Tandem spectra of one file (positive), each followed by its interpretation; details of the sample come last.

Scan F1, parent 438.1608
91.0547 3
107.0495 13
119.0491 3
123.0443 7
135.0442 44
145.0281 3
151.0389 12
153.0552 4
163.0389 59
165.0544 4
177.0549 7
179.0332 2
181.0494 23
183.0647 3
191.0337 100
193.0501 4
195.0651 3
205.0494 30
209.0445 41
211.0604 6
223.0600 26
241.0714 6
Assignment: The ion is C17H28NO12+. Class: Prenol lipids. Estimated probability 1.00. Observed at 122 s.
Peak assignments: 241.0714 C11H13O6+; 223.0600 C11H11O5+; 211.0604 C10H11O5+; 209.0445 C10H9O5+; 205.0494 C11H9O4+; 191.0337 C10H7O4+; 181.0494 C9H9O4+; 177.0549 C10H9O3+; 163.0389 C9H7O3+; 151.0389 C8H7O3+; 135.0442 C8H7O2+; 123.0443 C7H7O2+; 107.0495 C7H7O+

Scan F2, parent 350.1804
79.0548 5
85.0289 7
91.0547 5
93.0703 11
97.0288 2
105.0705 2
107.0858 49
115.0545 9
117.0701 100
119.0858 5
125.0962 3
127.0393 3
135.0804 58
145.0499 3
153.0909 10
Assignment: Ion C15H28NO8+, likely [M+NH4]+ of C15H24O8; structure open. Estimated probability 0.99. Observed at 139 s.
Peak assignments: 153.0909 C9H13O2+; 135.0804 C9H11O+; 119.0858 C9H11+; 117.0701 C9H9+; 115.0545 C9H7+; 107.0858 C8H11+; 93.0703 C7H9+; 91.0547 C7H7+; 85.0289 C4H5O2+; 79.0548 C6H7+

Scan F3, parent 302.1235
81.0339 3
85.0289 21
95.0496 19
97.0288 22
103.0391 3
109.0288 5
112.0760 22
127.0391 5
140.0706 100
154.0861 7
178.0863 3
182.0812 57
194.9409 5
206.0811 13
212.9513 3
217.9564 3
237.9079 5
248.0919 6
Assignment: Ion C13H20NO7+, likely [M+H]+ of C13H19NO7; structure open. Estimated probability 0.94. Observed at 152 s.
Peak assignments: 248.0919 C13H14NO4+; 206.0811 C11H12NO3+; 182.0812 C9H12NO3+; 154.0861 C8H12NO2+; 140.0706 C7H10NO2+; 127.0391 C6H7O3+; 112.0760 C6H10NO+; 109.0288 C6H5O2+; 97.0288 C5H5O2+; 95.0496 C6H7O+; 85.0289 C4H5O2+
Ranked candidates for C13H19NO7 [M+H]+: 0.18 CCC1=C(C)C(=O)N(C2OC(CO)C(O)C(O)C2O)C1=O; 0.82 none of these

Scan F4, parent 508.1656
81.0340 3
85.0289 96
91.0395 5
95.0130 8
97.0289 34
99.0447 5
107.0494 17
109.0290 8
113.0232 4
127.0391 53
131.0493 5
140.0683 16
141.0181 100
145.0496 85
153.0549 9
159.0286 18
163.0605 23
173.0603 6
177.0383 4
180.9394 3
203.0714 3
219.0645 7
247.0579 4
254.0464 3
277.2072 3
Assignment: Ion C20H30NO14+, likely [M+NH4]+ of C20H26O14; structure open. Estimated probability 0.99. Observed at 156 s.
Peak assignments: 173.0603 C11H9O2+; 163.0605 C6H11O5+; 159.0286 C6H7O5+; 153.0549 C8H9O3+; 145.0496 C6H9O4+; 141.0181 C6H5O4+; 131.0493 C9H7O+; 127.0391 C6H7O3+; 109.0290 C6H5O2+; 107.0494 C7H7O+; 99.0447 C5H7O2+; 97.0289 C5H5O2+; 95.0130 C5H3O2+; 91.0395 C3H7O3+; 85.0289 C4H5O2+

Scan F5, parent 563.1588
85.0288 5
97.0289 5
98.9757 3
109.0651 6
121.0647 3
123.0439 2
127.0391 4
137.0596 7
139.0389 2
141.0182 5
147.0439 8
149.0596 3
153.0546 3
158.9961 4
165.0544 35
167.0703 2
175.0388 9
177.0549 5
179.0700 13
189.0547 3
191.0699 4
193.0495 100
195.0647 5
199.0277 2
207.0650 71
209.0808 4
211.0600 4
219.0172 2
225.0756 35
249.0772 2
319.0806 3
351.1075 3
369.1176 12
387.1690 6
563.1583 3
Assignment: The ion is C23H31O16+. Estimated probability 0.98. Observed at 168 s.
Peak assignments: 563.1583 C23H31O16+ precursor; 369.1176 C17H21O9+; 225.0756 C11H13O5+; 211.0600 C10H11O5+; 207.0650 C11H11O4+; 195.0647 C10H11O4+; 193.0495 C10H9O4+; 179.0700 C10H11O3+; 177.0549 C10H9O3+; 175.0388 C10H7O3+; 165.0544 C9H9O3+; 147.0439 C9H7O2+; 141.0182 C6H5O4+; 137.0596 C8H9O2+; 109.0651 C7H9O+; 97.0289 C5H5O2+; 85.0288 C4H5O2+

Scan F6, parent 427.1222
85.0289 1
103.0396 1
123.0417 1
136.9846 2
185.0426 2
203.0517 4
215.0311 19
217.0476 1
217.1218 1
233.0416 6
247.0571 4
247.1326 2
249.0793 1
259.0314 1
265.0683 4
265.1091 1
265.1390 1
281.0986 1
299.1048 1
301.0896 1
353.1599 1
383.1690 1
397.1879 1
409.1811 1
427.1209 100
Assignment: [M+Na]+ of C17H24O11. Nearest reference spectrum Theviridoside, COC(=O)C1=COC(OC2OC(CO)C(O)C(O)C2O)C2C(CO)=CCC12O; the fit is partial, so an isomer is as likely. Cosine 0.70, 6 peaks. Observed at 168 s.
Peak assignments: 427.1209 C17H24NaO11+ precursor; 265.0683 C11H14NaO6+; 233.0416 C10H10NaO5+; 215.0311 C10H8NaO4+; 185.0426 C6H10NaO5+

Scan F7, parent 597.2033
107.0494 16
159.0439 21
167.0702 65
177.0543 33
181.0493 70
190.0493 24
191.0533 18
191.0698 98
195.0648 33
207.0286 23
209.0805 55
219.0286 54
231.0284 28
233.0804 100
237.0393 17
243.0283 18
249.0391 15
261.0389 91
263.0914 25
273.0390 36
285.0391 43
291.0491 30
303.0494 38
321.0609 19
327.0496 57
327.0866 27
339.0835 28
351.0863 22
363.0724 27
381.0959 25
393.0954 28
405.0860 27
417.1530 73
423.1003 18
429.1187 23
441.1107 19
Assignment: Formula C32H31F3N2O4S ([M+H]+), rings plus double bonds: 17. No structure assigned. Observed at 174 s.
Peak assignments: 441.1107 C20H20F3N2O4S+; 423.1003 C20H18F3N2O3S+; 405.0860 C23H12F3N2O2+; 291.0491 C15H12FO3S+; 159.0439 C10H7O2+; 107.0494 C7H7O+

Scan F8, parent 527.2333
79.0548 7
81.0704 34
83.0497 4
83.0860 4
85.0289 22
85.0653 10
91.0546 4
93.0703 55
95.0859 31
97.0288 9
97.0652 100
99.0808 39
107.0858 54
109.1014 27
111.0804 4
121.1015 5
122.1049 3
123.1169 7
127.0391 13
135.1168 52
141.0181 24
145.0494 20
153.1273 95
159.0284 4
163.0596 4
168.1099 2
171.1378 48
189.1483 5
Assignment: The ion is C22H39O14+. Another ion of the same compound would help confirm this. Estimated probability 0.94. Observed at 180 s.
Peak assignments: 189.1483 C10H21O3+; 171.1378 C10H19O2+; 163.0596 C6H11O5+; 159.0284 C6H7O5+; 153.1273 C10H17O+; 145.0494 C6H9O4+; 141.0181 C6H5O4+; 135.1168 C10H15+; 127.0391 C6H7O3+; 123.1169 C9H15+; 121.1015 C9H13+; 111.0804 C7H11O+; 109.1014 C8H13+; 107.0858 C8H11+; 99.0808 C6H11O+; 97.0652 C6H9O+; 97.0288 C5H5O2+; 95.0859 C7H11+; 93.0703 C7H9+; 85.0653 C5H9O+; 85.0289 C4H5O2+; 83.0860 C6H11+; 81.0704 C6H9+; 79.0548 C6H7+

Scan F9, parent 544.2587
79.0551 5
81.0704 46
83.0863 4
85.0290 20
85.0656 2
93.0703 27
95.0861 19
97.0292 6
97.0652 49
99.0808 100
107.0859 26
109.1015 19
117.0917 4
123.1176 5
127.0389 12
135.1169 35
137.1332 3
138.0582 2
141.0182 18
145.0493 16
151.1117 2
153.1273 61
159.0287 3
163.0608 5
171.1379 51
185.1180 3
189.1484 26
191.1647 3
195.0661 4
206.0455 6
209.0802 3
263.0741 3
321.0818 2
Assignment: Ion C22H42NO14+, likely [M+NH4]+ of C22H38O14; structure open. Estimated probability 0.96. Observed at 181 s.
Peak assignments: 206.0455 C10H8NO4+; 195.0661 C10H11O4+; 189.1484 C10H21O3+; 171.1379 C10H19O2+; 163.0608 C6H11O5+; 153.1273 C10H17O+; 145.0493 C6H9O4+; 141.0182 C6H5O4+; 135.1169 C10H15+; 127.0389 C6H7O3+; 123.1176 C9H15+; 109.1015 C8H13+; 107.0859 C8H11+; 99.0808 C6H11O+; 97.0652 C6H9O+; 97.0292 C5H5O2+; 95.0861 C7H11+; 93.0703 C7H9+; 85.0290 C4H5O2+; 83.0863 C6H11+; 81.0704 C6H9+; 79.0551 C6H7+

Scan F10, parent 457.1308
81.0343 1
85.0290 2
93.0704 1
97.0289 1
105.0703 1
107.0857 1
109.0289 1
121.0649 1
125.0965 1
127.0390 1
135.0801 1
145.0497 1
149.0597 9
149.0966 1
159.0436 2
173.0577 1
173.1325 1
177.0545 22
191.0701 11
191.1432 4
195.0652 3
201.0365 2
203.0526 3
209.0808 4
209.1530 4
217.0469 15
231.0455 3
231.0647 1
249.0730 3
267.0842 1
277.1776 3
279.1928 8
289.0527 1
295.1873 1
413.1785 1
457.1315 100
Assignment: Ion C18H26NaO12+, likely [M+Na]+ of C18H26O12; structure open. Estimated probability 0.98. Observed at 183 s.
Peak assignments: 457.1315 C18H26NaO12+ precursor; 289.0527 C9H14NaO9+; 249.0730 C11H14NaO5+; 231.0647 C13H11O4+; 217.0469 C10H10NaO4+; 209.1530 C13H21O2+; 209.0808 C11H13O4+; 203.0526 C6H12NaO6+; 201.0365 C6H10NaO6+; 195.0652 C10H11O4+; 191.1432 C13H19O+; 191.0701 C11H11O3+; 177.0545 C10H9O3+; 173.1325 C13H17+; 159.0436 C10H7O2+; 149.0597 C9H9O2+; 127.0390 C6H7O3+; 125.0965 C8H13O+; 109.0289 C6H5O2+; 97.0289 C5H5O2+; 93.0704 C7H9+; 85.0290 C4H5O2+

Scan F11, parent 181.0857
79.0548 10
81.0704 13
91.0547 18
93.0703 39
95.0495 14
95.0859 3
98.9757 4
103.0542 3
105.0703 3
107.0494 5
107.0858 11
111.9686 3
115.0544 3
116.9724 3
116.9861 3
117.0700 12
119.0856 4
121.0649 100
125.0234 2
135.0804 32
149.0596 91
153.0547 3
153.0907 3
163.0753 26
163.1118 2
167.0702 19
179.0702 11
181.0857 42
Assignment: Level 3: related to the [M+H-H2O]+ ion of Vanylglycol, COc1cc(C(O)CO)ccc1O, with +CH2 (+14.0157 Da). Ion formula C10H13O3+. Reads as one more CH2 (methylated form or homolog). The link is tentative. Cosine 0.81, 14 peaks. Observed at 194 s.
Peak assignments: 181.0857 C10H13O3+ precursor; 167.0702 C9H11O3+; 163.0753 C10H11O2+; 153.0907 C9H13O2+; 153.0547 C8H9O3+; 149.0596 C9H9O2+; 135.0804 C9H11O+; 121.0649 C8H9O+; 107.0858 C8H11+; 107.0494 C7H7O+; 105.0703 C8H9+; 95.0859 C7H11+; 95.0495 C6H7O+; 93.0703 C7H9+; 91.0547 C7H7+; 81.0704 C6H9+; 79.0548 C6H7+

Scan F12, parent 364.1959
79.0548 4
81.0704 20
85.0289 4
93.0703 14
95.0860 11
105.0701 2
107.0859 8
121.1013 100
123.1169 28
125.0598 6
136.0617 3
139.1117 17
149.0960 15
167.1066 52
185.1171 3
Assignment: Ion C16H30NO8+, likely [M+NH4]+ of C16H26O8; structure open. Estimated probability 0.99. Observed at 197 s.
Peak assignments: 167.1066 C10H15O2+; 149.0960 C10H13O+; 139.1117 C9H15O+; 125.0598 C7H9O2+; 123.1169 C9H15+; 121.1013 C9H13+; 107.0859 C8H11+; 95.0860 C7H11+; 93.0703 C7H9+; 81.0704 C6H9+

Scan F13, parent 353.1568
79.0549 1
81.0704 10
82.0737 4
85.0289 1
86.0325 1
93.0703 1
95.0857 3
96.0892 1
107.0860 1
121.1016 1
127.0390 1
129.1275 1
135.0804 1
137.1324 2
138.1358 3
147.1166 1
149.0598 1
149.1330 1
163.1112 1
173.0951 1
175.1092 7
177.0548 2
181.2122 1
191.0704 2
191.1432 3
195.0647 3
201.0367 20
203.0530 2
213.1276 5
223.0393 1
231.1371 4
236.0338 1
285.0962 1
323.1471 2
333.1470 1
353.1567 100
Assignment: Ion C16H26NaO7+, likely [M+Na]+ of C16H26O7; structure open. Estimated probability 0.94. Observed at 204 s.
Peak assignments: 353.1567 C16H26NaO7+ precursor; 323.1471 C15H24NaO6+; 213.1276 C15H17O+; 203.0530 C6H12NaO6+; 201.0367 C6H10NaO6+; 195.0647 C10H11O4+; 191.1432 C13H19O+; 191.0704 C11H11O3+; 177.0548 C10H9O3+; 175.1092 C10H16NaO+; 149.1330 C11H17+; 147.1166 C11H15+; 137.1324 C10H17+; 127.0390 C6H7O3+; 121.1016 C9H13+; 107.0860 C8H11+; 95.0857 C7H11+; 93.0703 C7H9+; 85.0289 C4H5O2+; 81.0704 C6H9+; 79.0549 C6H7+

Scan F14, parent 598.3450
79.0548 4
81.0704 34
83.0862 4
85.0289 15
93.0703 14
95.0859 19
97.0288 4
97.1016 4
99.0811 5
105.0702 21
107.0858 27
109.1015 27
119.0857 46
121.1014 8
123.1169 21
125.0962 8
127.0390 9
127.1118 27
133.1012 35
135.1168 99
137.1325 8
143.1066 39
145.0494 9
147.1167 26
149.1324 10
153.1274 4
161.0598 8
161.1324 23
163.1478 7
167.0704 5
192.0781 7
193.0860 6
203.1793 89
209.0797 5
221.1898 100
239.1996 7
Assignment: Ion C27H52NO13+, likely [M+NH4]+ of C27H48O13; structure open. Estimated probability 0.99. Observed at 206 s.
Peak assignments: 221.1898 C15H25O+; 203.1793 C15H23+; 193.0860 C11H13O3+; 167.0704 C9H11O3+; 163.1478 C12H19+; 161.1324 C12H17+; 161.0598 C10H9O2+; 153.1274 C10H17O+; 149.1324 C11H17+; 147.1167 C11H15+; 145.0494 C6H9O4+; 143.1066 C8H15O2+; 137.1325 C10H17+; 135.1168 C10H15+; 133.1012 C10H13+; 127.1118 C8H15O+; 127.0390 C6H7O3+; 125.0962 C8H13O+; 123.1169 C9H15+; 121.1014 C9H13+; 119.0857 C9H11+; 109.1015 C8H13+; 107.0858 C8H11+; 105.0702 C8H9+; 99.0811 C6H11O+; 97.1016 C7H13+; 97.0288 C5H5O2+; 95.0859 C7H11+; 93.0703 C7H9+; 85.0289 C4H5O2+; 83.0862 C6H11+; 81.0704 C6H9+; 79.0548 C6H7+

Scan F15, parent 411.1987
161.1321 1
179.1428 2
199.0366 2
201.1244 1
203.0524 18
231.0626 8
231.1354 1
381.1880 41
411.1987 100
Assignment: Ion C19H32NaO8+, likely [M+Na]+ of C19H32O8; structure open. Estimated probability 0.99. Observed at 206 s.
Peak assignments: 411.1987 C19H32NaO8+ precursor; 381.1880 C18H30NaO7+; 203.0524 C6H12NaO6+; 179.1428 C12H19O+

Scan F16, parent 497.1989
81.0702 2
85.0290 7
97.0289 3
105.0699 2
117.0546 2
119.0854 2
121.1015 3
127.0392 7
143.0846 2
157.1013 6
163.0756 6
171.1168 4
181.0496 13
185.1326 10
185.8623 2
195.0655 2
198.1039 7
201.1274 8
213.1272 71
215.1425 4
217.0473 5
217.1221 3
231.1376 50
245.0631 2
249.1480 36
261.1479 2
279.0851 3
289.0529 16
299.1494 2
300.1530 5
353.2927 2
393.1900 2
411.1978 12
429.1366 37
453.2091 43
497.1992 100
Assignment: Ion C22H34NaO11+, likely [M+Na]+ of C22H34O11; structure open. Another ion of the same compound would help confirm this. Estimated probability 0.91. Observed at 207 s.
Peak assignments: 497.1992 C22H34NaO11+ precursor; 453.2091 C21H34NaO9+; 429.1366 C17H26NaO11+; 289.0529 C9H14NaO9+; 279.0851 C12H16NaO6+; 231.1376 C15H19O2+; 217.1221 C14H17O2+; 217.0473 C10H10NaO4+; 215.1425 C15H19O+; 213.1272 C15H17O+; 201.1274 C14H17O+; 185.1326 C14H17+; 181.0496 C9H9O4+; 171.1168 C13H15+; 163.0756 C10H11O2+; 157.1013 C12H13+; 127.0392 C6H7O3+; 97.0289 C5H5O2+; 85.0290 C4H5O2+

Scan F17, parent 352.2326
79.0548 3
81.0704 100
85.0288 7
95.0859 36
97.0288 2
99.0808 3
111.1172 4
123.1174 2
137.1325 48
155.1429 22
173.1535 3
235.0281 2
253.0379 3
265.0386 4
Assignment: Ion C16H34NO7+, likely [M+NH4]+ of C16H30O7; structure open. Estimated probability 0.97. Observed at 208 s.
Peak assignments: 155.1429 C10H19O+; 137.1325 C10H17+; 95.0859 C7H11+; 85.0288 C4H5O2+; 81.0704 C6H9+

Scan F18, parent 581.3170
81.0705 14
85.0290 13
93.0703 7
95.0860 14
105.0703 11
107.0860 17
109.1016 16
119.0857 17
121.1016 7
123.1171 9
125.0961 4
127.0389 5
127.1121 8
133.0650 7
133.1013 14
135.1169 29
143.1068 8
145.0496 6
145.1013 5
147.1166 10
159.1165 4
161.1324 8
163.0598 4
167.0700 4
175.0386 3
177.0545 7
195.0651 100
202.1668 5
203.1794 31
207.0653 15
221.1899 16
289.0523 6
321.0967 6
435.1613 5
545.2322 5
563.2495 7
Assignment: Ion C27H49O13+, likely [M+H]+ of C27H48O13; structure open. Estimated probability 0.91. Observed at 209 s.
Peak assignments: 221.1899 C15H25O+; 207.0653 C11H11O4+; 203.1794 C15H23+; 195.0651 C10H11O4+; 177.0545 C10H9O3+; 163.0598 C6H11O5+; 161.1324 C12H17+; 147.1166 C11H15+; 145.1013 C11H13+; 145.0496 C6H9O4+; 143.1068 C8H15O2+; 135.1169 C10H15+; 133.1013 C10H13+; 133.0650 C9H9O+; 127.1121 C8H15O+; 127.0389 C6H7O3+; 123.1171 C9H15+; 121.1016 C9H13+; 119.0857 C9H11+; 109.1016 C8H13+; 107.0860 C8H11+; 105.0703 C8H9+; 95.0860 C7H11+; 93.0703 C7H9+; 85.0290 C4H5O2+; 81.0705 C6H9+

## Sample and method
Organism: Stachytarpheta cayennensis
Acquired on: Q Exactive
Run details: material: plant; latitude and longitude as deposited: 21.62 N, 158.02 W; extract: methanol-water (4:1); method: C18 reverse phase, positive mode, Q Exactive
Study: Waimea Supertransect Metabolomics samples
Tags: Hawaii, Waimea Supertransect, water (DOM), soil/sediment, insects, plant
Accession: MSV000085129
